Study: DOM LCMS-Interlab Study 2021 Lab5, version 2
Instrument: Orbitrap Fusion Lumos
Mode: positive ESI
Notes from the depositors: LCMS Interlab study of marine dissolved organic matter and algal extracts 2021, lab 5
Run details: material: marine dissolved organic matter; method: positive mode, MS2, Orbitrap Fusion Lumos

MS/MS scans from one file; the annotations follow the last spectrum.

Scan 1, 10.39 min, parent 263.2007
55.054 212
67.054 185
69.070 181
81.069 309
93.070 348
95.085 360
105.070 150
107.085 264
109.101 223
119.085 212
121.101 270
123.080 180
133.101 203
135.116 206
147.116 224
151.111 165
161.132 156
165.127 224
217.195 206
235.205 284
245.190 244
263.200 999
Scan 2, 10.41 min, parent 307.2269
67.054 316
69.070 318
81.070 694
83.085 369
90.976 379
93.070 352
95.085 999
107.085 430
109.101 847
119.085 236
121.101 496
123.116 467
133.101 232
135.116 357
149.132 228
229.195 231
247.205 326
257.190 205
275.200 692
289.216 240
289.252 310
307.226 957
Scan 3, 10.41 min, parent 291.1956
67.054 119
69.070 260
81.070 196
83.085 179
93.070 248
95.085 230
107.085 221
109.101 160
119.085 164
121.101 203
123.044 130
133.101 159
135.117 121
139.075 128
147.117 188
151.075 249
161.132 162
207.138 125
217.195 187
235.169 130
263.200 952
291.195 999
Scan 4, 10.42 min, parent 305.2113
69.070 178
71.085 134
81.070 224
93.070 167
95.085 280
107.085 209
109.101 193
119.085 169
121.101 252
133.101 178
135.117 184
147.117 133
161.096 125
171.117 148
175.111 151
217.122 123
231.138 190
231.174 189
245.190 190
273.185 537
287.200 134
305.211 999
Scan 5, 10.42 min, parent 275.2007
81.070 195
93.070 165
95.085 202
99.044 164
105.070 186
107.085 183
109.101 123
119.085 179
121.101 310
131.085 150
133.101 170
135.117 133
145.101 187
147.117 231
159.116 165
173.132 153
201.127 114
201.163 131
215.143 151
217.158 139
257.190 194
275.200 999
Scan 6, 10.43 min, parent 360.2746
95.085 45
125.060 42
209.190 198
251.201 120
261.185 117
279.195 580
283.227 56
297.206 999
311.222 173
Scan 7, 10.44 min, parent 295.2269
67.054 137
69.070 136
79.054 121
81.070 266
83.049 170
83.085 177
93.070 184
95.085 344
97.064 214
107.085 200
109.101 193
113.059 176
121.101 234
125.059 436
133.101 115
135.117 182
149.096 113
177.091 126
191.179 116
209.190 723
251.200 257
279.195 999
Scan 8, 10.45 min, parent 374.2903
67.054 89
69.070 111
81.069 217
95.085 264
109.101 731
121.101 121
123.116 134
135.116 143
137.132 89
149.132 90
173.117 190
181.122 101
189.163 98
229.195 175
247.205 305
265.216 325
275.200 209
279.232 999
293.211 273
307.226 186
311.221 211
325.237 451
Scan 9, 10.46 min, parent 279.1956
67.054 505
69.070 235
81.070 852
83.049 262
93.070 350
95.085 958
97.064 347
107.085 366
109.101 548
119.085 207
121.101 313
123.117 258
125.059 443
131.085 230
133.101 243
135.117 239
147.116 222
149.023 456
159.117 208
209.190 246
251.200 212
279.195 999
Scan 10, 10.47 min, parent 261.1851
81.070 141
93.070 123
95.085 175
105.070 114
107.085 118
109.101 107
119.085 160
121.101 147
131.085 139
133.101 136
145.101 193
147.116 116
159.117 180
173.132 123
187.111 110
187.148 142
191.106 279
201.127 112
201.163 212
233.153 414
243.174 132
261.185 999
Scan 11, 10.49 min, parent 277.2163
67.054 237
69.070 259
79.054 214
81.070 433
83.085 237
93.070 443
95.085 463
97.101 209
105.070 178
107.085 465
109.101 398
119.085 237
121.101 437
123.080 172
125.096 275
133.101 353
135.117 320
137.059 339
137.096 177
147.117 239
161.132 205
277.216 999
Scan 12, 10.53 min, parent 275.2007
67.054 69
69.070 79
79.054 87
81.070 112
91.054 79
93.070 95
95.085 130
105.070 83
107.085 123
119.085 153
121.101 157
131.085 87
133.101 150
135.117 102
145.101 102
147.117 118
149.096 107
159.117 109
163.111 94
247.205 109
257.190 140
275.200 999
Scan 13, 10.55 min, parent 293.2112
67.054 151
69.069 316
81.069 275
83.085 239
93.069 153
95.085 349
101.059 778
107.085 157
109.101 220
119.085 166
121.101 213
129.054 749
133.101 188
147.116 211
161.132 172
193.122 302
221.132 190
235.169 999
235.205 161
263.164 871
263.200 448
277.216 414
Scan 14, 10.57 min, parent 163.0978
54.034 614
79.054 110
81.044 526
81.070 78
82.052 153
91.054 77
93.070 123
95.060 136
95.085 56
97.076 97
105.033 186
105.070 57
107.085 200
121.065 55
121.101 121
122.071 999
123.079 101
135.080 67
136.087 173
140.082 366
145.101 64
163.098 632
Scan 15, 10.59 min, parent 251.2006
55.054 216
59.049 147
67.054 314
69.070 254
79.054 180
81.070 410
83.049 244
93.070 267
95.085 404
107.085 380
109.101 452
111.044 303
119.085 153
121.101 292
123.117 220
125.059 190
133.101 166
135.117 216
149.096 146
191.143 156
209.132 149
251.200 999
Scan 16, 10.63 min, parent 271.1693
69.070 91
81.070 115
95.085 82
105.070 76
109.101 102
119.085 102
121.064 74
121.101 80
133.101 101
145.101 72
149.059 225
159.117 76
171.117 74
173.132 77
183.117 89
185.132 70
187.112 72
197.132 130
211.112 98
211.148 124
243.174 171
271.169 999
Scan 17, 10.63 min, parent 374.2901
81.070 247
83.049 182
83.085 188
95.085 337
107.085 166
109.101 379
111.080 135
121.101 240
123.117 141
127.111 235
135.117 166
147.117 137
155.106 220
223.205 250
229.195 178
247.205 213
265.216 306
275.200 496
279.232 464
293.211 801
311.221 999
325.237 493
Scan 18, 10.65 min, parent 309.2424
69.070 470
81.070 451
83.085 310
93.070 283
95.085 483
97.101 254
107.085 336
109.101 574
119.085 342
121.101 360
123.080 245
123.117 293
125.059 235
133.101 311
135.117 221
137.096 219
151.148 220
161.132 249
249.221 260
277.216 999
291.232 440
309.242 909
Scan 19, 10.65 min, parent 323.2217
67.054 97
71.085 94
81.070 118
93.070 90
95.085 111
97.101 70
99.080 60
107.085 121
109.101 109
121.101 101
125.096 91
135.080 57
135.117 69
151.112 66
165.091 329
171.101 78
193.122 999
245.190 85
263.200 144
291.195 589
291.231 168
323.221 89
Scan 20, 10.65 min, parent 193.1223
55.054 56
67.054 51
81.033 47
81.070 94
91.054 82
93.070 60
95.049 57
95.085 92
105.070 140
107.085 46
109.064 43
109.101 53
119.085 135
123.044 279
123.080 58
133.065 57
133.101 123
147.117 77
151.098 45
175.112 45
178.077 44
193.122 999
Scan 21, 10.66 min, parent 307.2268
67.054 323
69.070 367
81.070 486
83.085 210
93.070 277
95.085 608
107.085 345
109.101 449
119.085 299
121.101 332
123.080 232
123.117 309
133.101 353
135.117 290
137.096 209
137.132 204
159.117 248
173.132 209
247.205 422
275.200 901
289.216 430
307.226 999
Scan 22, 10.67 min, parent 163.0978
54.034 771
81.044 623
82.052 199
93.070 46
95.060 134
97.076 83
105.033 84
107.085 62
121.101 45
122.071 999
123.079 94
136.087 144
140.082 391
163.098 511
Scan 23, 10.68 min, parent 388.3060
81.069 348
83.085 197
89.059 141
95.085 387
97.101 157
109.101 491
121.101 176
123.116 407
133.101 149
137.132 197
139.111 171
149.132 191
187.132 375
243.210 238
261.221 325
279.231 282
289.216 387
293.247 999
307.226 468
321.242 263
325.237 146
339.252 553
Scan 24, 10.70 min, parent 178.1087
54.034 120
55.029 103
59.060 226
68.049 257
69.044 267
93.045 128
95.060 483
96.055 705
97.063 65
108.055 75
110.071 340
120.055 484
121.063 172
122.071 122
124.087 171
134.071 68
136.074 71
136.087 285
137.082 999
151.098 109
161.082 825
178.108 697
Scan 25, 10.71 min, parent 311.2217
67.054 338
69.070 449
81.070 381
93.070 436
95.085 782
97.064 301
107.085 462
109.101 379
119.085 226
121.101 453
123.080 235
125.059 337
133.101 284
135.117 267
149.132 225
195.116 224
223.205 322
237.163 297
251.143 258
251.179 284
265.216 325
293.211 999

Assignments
1 (263.2007): Ion formula C17H27O2+; adduct and structure open. Confidence 1.00.
Peak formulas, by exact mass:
  55.054 = C4H7+
  67.054 = C5H7+
  69.070 = C5H9+
  81.069 = C6H9+
  93.070 = C7H9+
  95.085 = C7H11+
  105.070 = C8H9+
  107.085 = C8H11+
  109.101 = C8H13+
  119.085 = C9H11+
  121.101 = C9H13+
  123.080 = C8H11O+
  133.101 = C10H13+
  135.116 = C10H15+
  147.116 = C11H15+
  151.111 = C10H15O+
  161.132 = C12H17+
  165.127 = C11H17O+ (C6H10O lost)
  217.195 = C16H25+ (CH2O2 lost)
  235.205 = C16H27O+ (CO lost)
  245.190 = C17H25O+ (H2O lost)
  263.200 = C17H27O2+ precursor
2 (307.2269): Ion formula C19H31O3+; adduct and structure open. Confidence 1.00.
Peak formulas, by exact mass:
  67.054 = C5H7+
  69.070 = C5H9+
  81.070 = C6H9+
  83.085 = C6H11+
  93.070 = C7H9+
  95.085 = C7H11+
  107.085 = C8H11+
  109.101 = C8H13+
  119.085 = C9H11+
  121.101 = C9H13+
  123.116 = C9H15+
  133.101 = C10H13+
  135.116 = C10H15+
  149.132 = C11H17+
  229.195 = C17H25+ (C2H6O3 lost)
  247.205 = C17H27O+ (C2H4O2 lost)
  257.190 = C18H25O+ (CH6O2 lost)
  275.200 = C18H27O2+ (CH4O lost)
  289.216 = C19H29O2+ (H2O lost)
  307.226 = C19H31O3+ precursor
3 (291.1956): Ion formula C18H27O3+; adduct and structure open.
Peak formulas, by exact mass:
  67.054 = C5H7+
  69.070 = C5H9+
  81.070 = C6H9+
  83.085 = C6H11+
  93.070 = C7H9+
  95.085 = C7H11+
  107.085 = C8H11+
  109.101 = C8H13+
  119.085 = C9H11+
  121.101 = C9H13+
  123.044 = C7H7O2+
  133.101 = C10H13+
  135.117 = C10H15+
  139.075 = C8H11O2+
  147.117 = C11H15+
  151.075 = C9H11O2+
  161.132 = C12H17+
  207.138 = C13H19O2+ (C5H8O lost)
  217.195 = C16H25+ (C2H2O3 lost)
  235.169 = C15H23O2+ (C3H4O lost)
  263.200 = C17H27O2+ (CO lost)
  291.195 = C18H27O3+ precursor
4 (305.2113): Ion formula C19H29O3+; adduct and structure open. Confidence 1.00.
Peak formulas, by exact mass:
  69.070 = C5H9+
  71.085 = C5H11+
  81.070 = C6H9+
  93.070 = C7H9+
  95.085 = C7H11+
  107.085 = C8H11+
  109.101 = C8H13+
  119.085 = C9H11+
  121.101 = C9H13+
  133.101 = C10H13+
  135.117 = C10H15+
  147.117 = C11H15+
  161.096 = C11H13O+
  171.117 = C13H15+
  175.111 = C12H15O+
  217.122 = C14H17O2+ (C5H12O lost)
  231.138 = C15H19O2+ (C4H10O lost)
  231.174 = C16H23O+ (C3H6O2 lost)
  245.190 = C17H25O+ (C2H4O2 lost)
  273.185 = C18H25O2+ (CH4O lost)
  287.200 = C19H27O2+ (H2O lost)
  305.211 = C19H29O3+ precursor
5 (275.2007): Ion formula C18H27O2+; adduct and structure open. Confidence 1.00.
Peak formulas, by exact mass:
  81.070 = C6H9+
  93.070 = C7H9+
  95.085 = C7H11+
  99.044 = C5H7O2+
  105.070 = C8H9+
  107.085 = C8H11+
  109.101 = C8H13+
  119.085 = C9H11+
  121.101 = C9H13+
  131.085 = C10H11+
  133.101 = C10H13+
  135.117 = C10H15+
  145.101 = C11H13+
  147.117 = C11H15+
  159.116 = C12H15+
  173.132 = C13H17+
  201.127 = C14H17O+ (C4H10O lost)
  201.163 = C15H21+ (C3H6O2 lost)
  215.143 = C15H19O+ (C3H8O lost)
  217.158 = C15H21O+ (C3H6O lost)
  257.190 = C18H25O+ (H2O lost)
  275.200 = C18H27O2+ precursor
6 (360.2746): Ion formula C19H38NO5+; adduct and structure open.
Peak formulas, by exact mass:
  95.085 = C7H11+
  125.060 = C7H9O2+
  209.190 = C14H25O+
  251.201 = C16H27O2+
  261.185 = C17H25O2+ (C2H13NO3 lost)
  279.195 = C17H27O3+ (C2H11NO2 lost)
  283.227 = C17H31O3+ (C2H7NO2 lost)
  297.206 = C17H29O4+ (C2H9NO lost)
  311.222 = C18H31O4+ (CH7NO lost)
7 (295.2269): Ion formula C18H31O3+; adduct and structure open.
Peak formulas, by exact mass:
  67.054 = C5H7+
  69.070 = C5H9+
  79.054 = C6H7+
  81.070 = C6H9+
  83.049 = C5H7O+
  83.085 = C6H11+
  93.070 = C7H9+
  95.085 = C7H11+
  97.064 = C6H9O+
  107.085 = C8H11+
  109.101 = C8H13+
  113.059 = C6H9O2+
  121.101 = C9H13+
  125.059 = C7H9O2+
  133.101 = C10H13+
  135.117 = C10H15+
  149.096 = C10H13O+
  191.179 = C14H23+
  209.190 = C14H25O+ (C4H6O2 lost)
  251.200 = C16H27O2+ (C2H4O lost)
  279.195 = C17H27O3+ (CH4 lost)
8 (374.2903): Likely formula C20H36O5 ([M+NH4]+, ion C20H40NO5+). Confidence 0.95.
Peak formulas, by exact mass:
  67.054 = C5H7+
  69.070 = C5H9+
  81.069 = C6H9+
  95.085 = C7H11+
  109.101 = C8H13+
  121.101 = C9H13+
  123.116 = C9H15+
  135.116 = C10H15+
  137.132 = C10H17+
  149.132 = C11H17+
  173.117 = C9H17O3+
  181.122 = C11H17O2+
  189.163 = C14H21+
  229.195 = C17H25+
  247.205 = C17H27O+
  265.216 = C17H29O2+
  275.200 = C18H27O2+ (C2H13NO3 lost)
  279.232 = C18H31O2+ (C2H9NO3 lost)
  293.211 = C18H29O3+ (C2H11NO2 lost)
  307.226 = C19H31O3+ (CH9NO2 lost)
  311.221 = C18H31O4+ (C2H9NO lost)
  325.237 = C19H33O4+ (CH7NO lost)
9 (279.1956): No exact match. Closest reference: b-Caryophyllene oxide, C=C1CCC2OC2(C)CCC2C1CC2(C)C ([M+H]+ 221.1900), shifted by +58.0055 (+C2H2O2). So [M+H]+ of C17H26O3. Treat the relationship as a lead only. May be an in-source fragment of 6.
Peak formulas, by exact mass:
  67.054 = C5H7+
  69.070 = C5H9+
  81.070 = C6H9+
  83.049 = C5H7O+
  93.070 = C7H9+
  95.085 = C7H11+
  97.064 = C6H9O+
  107.085 = C8H11+
  109.101 = C8H13+
  119.085 = C9H11+
  121.101 = C9H13+
  123.117 = C9H15+
  125.059 = C7H9O2+
  131.085 = C10H11+
  133.101 = C10H13+
  135.117 = C10H15+
  147.116 = C11H15+
  159.117 = C12H15+
  279.195 = C17H27O3+ precursor
10 (261.1851): Ion formula C17H25O2+; adduct and structure open. Confidence 1.00.
Peak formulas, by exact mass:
  81.070 = C6H9+
  93.070 = C7H9+
  95.085 = C7H11+
  105.070 = C8H9+
  107.085 = C8H11+
  109.101 = C8H13+
  119.085 = C9H11+
  121.101 = C9H13+
  131.085 = C10H11+
  133.101 = C10H13+
  145.101 = C11H13+
  147.116 = C11H15+
  159.117 = C12H15+
  173.132 = C13H17+ (C4H8O2 lost)
  187.111 = C13H15O+ (C4H10O lost)
  187.148 = C14H19+ (C3H6O2 lost)
  191.106 = C12H15O2+ (C5H10 lost)
  201.127 = C14H17O+ (C3H8O lost)
  201.163 = C15H21+ (C2H4O2 lost)
  233.153 = C15H21O2+ (C2H4 lost)
  243.174 = C17H23O+ (H2O lost)
  261.185 = C17H25O2+ precursor
11 (277.2163): Ion formula C18H29O2+; adduct and structure open.
Peak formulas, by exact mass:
  67.054 = C5H7+
  69.070 = C5H9+
  79.054 = C6H7+
  81.070 = C6H9+
  83.085 = C6H11+
  93.070 = C7H9+
  95.085 = C7H11+
  97.101 = C7H13+
  105.070 = C8H9+
  107.085 = C8H11+
  109.101 = C8H13+
  119.085 = C9H11+
  121.101 = C9H13+
  123.080 = C8H11O+
  125.096 = C8H13O+
  133.101 = C10H13+
  135.117 = C10H15+
  137.059 = C8H9O2+
  137.096 = C9H13O+
  147.117 = C11H15+
  161.132 = C12H17+
  277.216 = C18H29O2+ precursor
12 (275.2007): Ion formula C18H27O2+; adduct and structure open. Likely class: Fatty Acyls.
Peak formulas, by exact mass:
  67.054 = C5H7+
  69.070 = C5H9+
  79.054 = C6H7+
  81.070 = C6H9+
  91.054 = C7H7+
  93.070 = C7H9+
  95.085 = C7H11+
  105.070 = C8H9+
  107.085 = C8H11+
  119.085 = C9H11+
  121.101 = C9H13+
  131.085 = C10H11+
  133.101 = C10H13+
  135.117 = C10H15+
  145.101 = C11H13+
  147.117 = C11H15+
  149.096 = C10H13O+
  159.117 = C12H15+
  163.111 = C11H15O+
  247.205 = C17H27O+ (CO lost)
  257.190 = C18H25O+ (H2O lost)
  275.200 = C18H27O2+ precursor
13 (293.2112): Ion formula C18H29O3+; adduct and structure open. Confidence 1.00.
Peak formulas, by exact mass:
  67.054 = C5H7+
  69.069 = C5H9+
  81.069 = C6H9+
  83.085 = C6H11+
  93.069 = C7H9+
  95.085 = C7H11+
  101.059 = C5H9O2+
  107.085 = C8H11+
  109.101 = C8H13+
  119.085 = C9H11+
  121.101 = C9H13+
  129.054 = C6H9O3+
  133.101 = C10H13+
  147.116 = C11H15+
  161.132 = C12H17+
  193.122 = C12H17O2+
  235.169 = C15H23O2+ (C3H6O lost)
  235.205 = C16H27O+ (C2H2O2 lost)
  263.164 = C16H23O3+ (C2H6 lost)
  263.200 = C17H27O2+ (CH2O lost)
14 (163.0978): Ion formula C8H11N4+; adduct and structure open.
Peak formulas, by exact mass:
  54.034 = C3H4N+
  79.054 = C6H7+ (C2H4N4 lost)
  81.044 = C4H5N2+ (C4H6N2 lost)
  81.070 = C6H9+ (C2H2N4 lost)
  95.060 = C5H7N2+ (C3H4N2 lost)
  97.076 = C5H9N2+ (C3H2N2 lost)
  122.071 = C6H8N3+ (C2H3N lost)
  123.079 = C6H9N3+•
  136.087 = C7H10N3+ (HCN lost)
  163.098 = C8H11N4+ precursor
15 (251.2006): Ion formula C16H27O2+; adduct and structure open.
Peak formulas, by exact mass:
  55.054 = C4H7+
  59.049 = C3H7O+
  67.054 = C5H7+
  69.070 = C5H9+
  79.054 = C6H7+
  81.070 = C6H9+
  83.049 = C5H7O+
  93.070 = C7H9+
  95.085 = C7H11+
  107.085 = C8H11+
  109.101 = C8H13+
  111.044 = C6H7O2+
  119.085 = C9H11+
  121.101 = C9H13+
  123.117 = C9H15+
  125.059 = C7H9O2+
  133.101 = C10H13+
  135.117 = C10H15+
  149.096 = C10H13O+
  191.143 = C13H19O+ (C3H8O lost)
  251.200 = C16H27O2+ precursor
16 (271.1693): Ion formula C18H23O2+; adduct and structure open.
Peak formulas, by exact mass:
  69.070 = C5H9+
  81.070 = C6H9+
  95.085 = C7H11+
  105.070 = C8H9+
  109.101 = C8H13+
  119.085 = C9H11+
  121.064 = C8H9O+
  121.101 = C9H13+
  133.101 = C10H13+
  145.101 = C11H13+
  149.059 = C9H9O2+
  159.117 = C12H15+
  171.117 = C13H15+
  173.132 = C13H17+ (C5H6O2 lost)
  183.117 = C14H15+ (C4H8O2 lost)
  185.132 = C14H17+ (C4H6O2 lost)
  187.112 = C13H15O+ (C5H8O lost)
  197.132 = C15H17+ (C3H6O2 lost)
  211.112 = C15H15O+ (C3H8O lost)
  211.148 = C16H19+ (C2H4O2 lost)
  243.174 = C17H23O+ (CO lost)
  271.169 = C18H23O2+ precursor
17 (374.2901): Ion formula C20H40NO5+; adduct and structure open. Confidence 1.00.
Peak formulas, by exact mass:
  81.070 = C6H9+
  83.049 = C5H7O+
  83.085 = C6H11+
  95.085 = C7H11+
  107.085 = C8H11+
  109.101 = C8H13+
  111.080 = C7H11O+
  121.101 = C9H13+
  123.117 = C9H15+
  127.111 = C8H15O+
  135.117 = C10H15+
  147.117 = C11H15+
  155.106 = C9H15O2+
  223.205 = C15H27O+
  229.195 = C17H25+
  247.205 = C17H27O+
  265.216 = C17H29O2+
  275.200 = C18H27O2+ (C2H13NO3 lost)
  279.232 = C18H31O2+ (C2H9NO3 lost)
  293.211 = C18H29O3+ (C2H11NO2 lost)
  311.221 = C18H31O4+ (C2H9NO lost)
  325.237 = C19H33O4+ (CH7NO lost)
18 (309.2424): Ion formula C19H33O3+; adduct and structure open. Likely class: Fatty Acyls. Confidence 0.99.
Peak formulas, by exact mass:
  69.070 = C5H9+
  81.070 = C6H9+
  83.085 = C6H11+
  93.070 = C7H9+
  95.085 = C7H11+
  97.101 = C7H13+
  107.085 = C8H11+
  109.101 = C8H13+
  119.085 = C9H11+
  121.101 = C9H13+
  123.080 = C8H11O+
  123.117 = C9H15+
  125.059 = C7H9O2+
  133.101 = C10H13+
  135.117 = C10H15+
  137.096 = C9H13O+
  151.148 = C11H19+
  161.132 = C12H17+
  249.221 = C17H29O+ (C2H4O2 lost)
  277.216 = C18H29O2+ (CH4O lost)
  291.232 = C19H31O2+ (H2O lost)
  309.242 = C19H33O3+ precursor
19 (323.2217): Likely formula C19H30O4 ([M+H]+, ion C19H31O4+).
Peak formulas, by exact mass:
  67.054 = C5H7+
  71.085 = C5H11+
  81.070 = C6H9+
  93.070 = C7H9+
  95.085 = C7H11+
  97.101 = C7H13+
  99.080 = C6H11O+
  107.085 = C8H11+
  109.101 = C8H13+
  121.101 = C9H13+
  125.096 = C8H13O+
  135.080 = C9H11O+
  135.117 = C10H15+
  151.112 = C10H15O+
  165.091 = C10H13O2+
  171.101 = C9H15O3+
  193.122 = C12H17O2+
  245.190 = C17H25O+ (C2H6O3 lost)
  263.200 = C17H27O2+ (C2H4O2 lost)
  291.195 = C18H27O3+ (CH4O lost)
  323.221 = C19H31O4+ precursor
20 (193.1223): Ion formula C12H17O2+; adduct and structure open. May be an in-source fragment of 19.
Peak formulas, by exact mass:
  55.054 = C4H7+
  67.054 = C5H7+
  81.033 = C5H5O+
  81.070 = C6H9+
  91.054 = C7H7+
  93.070 = C7H9+
  95.049 = C6H7O+ (C6H10O lost)
  95.085 = C7H11+ (C5H6O2 lost)
  105.070 = C8H9+ (C4H8O2 lost)
  107.085 = C8H11+ (C4H6O2 lost)
  109.064 = C7H9O+ (C5H8O lost)
  109.101 = C8H13+ (C4H4O2 lost)
  119.085 = C9H11+ (C3H6O2 lost)
  123.044 = C7H7O2+ (C5H10 lost)
  123.080 = C8H11O+ (C4H6O lost)
  133.065 = C9H9O+ (C3H8O lost)
  133.101 = C10H13+ (C2H4O2 lost)
  147.117 = C11H15+ (CH2O2 lost)
  175.112 = C12H15O+ (H2O lost)
  193.122 = C12H17O2+ precursor
21 (307.2268): Ion formula C19H31O3+; adduct and structure open. May be an in-source fragment of 23.
Peak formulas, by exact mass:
  67.054 = C5H7+
  69.070 = C5H9+
  81.070 = C6H9+
  83.085 = C6H11+
  93.070 = C7H9+
  95.085 = C7H11+
  107.085 = C8H11+
  109.101 = C8H13+
  119.085 = C9H11+
  121.101 = C9H13+
  123.080 = C8H11O+
  123.117 = C9H15+
  133.101 = C10H13+
  135.117 = C10H15+
  137.096 = C9H13O+
  137.132 = C10H17+
  159.117 = C12H15+
  173.132 = C13H17+
  247.205 = C17H27O+ (C2H4O2 lost)
  275.200 = C18H27O2+ (CH4O lost)
  289.216 = C19H29O2+ (H2O lost)
  307.226 = C19H31O3+ precursor
22 (163.0978): Ion formula C8H11N4+; adduct and structure open. Confidence 1.00.
Peak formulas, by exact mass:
  54.034 = C3H4N+
  81.044 = C4H5N2+ (C4H6N2 lost)
  95.060 = C5H7N2+ (C3H4N2 lost)
  97.076 = C5H9N2+ (C3H2N2 lost)
  122.071 = C6H8N3+ (C2H3N lost)
  136.087 = C7H10N3+ (HCN lost)
  163.098 = C8H11N4+ precursor
23 (388.3060): Ion formula C21H42NO5+; adduct and structure open. Confidence 1.00.
Peak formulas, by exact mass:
  81.069 = C6H9+
  83.085 = C6H11+
  95.085 = C7H11+
  97.101 = C7H13+
  109.101 = C8H13+
  121.101 = C9H13+
  123.116 = C9H15+
  133.101 = C10H13+
  137.132 = C10H17+
  139.111 = C9H15O+
  149.132 = C11H17+
  187.132 = C10H19O3+
  243.210 = C18H27+
  261.221 = C18H29O+
  279.231 = C18H31O2+
  289.216 = C19H29O2+ (C2H13NO3 lost)
  293.247 = C19H33O2+ (C2H9NO3 lost)
  307.226 = C19H31O3+ (C2H11NO2 lost)
  321.242 = C20H33O3+ (CH9NO2 lost)
  325.237 = C19H33O4+ (C2H9NO lost)
  339.252 = C20H35O4+ (CH7NO lost)
24 (178.1087): Ion formula C8H12N5+; adduct and structure open. Confidence 1.00.
Peak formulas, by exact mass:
  54.034 = C3H4N+
  55.029 = C2H3N2+
  59.060 = C2H7N2+
  68.049 = C4H6N+
  69.044 = C3H5N2+
  93.045 = C5H5N2+ (C3H7N3 lost)
  95.060 = C5H7N2+ (C3H5N3 lost)
  96.055 = C4H6N3+ (C4H6N2 lost)
  108.055 = C5H6N3+ (C3H6N2 lost)
  110.071 = C5H8N3+ (C3H4N2 lost)
  120.055 = C6H6N3+ (C2H6N2 lost)
  121.063 = C6H7N3+•
  122.071 = C6H8N3+ (C2H4N2 lost)
  124.087 = C6H10N3+ (C2H2N2 lost)
  134.071 = C7H8N3+ (CH4N2 lost)
  136.087 = C7H10N3+ (CH2N2 lost)
  137.082 = C6H9N4+ (C2H3N lost)
  151.098 = C7H11N4+ (HCN lost)
  161.082 = C8H9N4+ (NH3 lost)
  178.108 = C8H12N5+ precursor
25 (311.2217): Ion formula C18H31O4+; adduct and structure open.
Peak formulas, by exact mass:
  67.054 = C5H7+
  69.070 = C5H9+
  81.070 = C6H9+
  93.070 = C7H9+
  95.085 = C7H11+
  97.064 = C6H9O+
  107.085 = C8H11+
  109.101 = C8H13+
  119.085 = C9H11+
  121.101 = C9H13+
  123.080 = C8H11O+
  125.059 = C7H9O2+
  133.101 = C10H13+
  135.117 = C10H15+
  149.132 = C11H17+
  195.116 = C15H15+
  223.205 = C15H27O+ (C3H4O3 lost)
  265.216 = C17H29O2+ (CH2O2 lost)
  293.211 = C18H29O3+ (H2O lost)
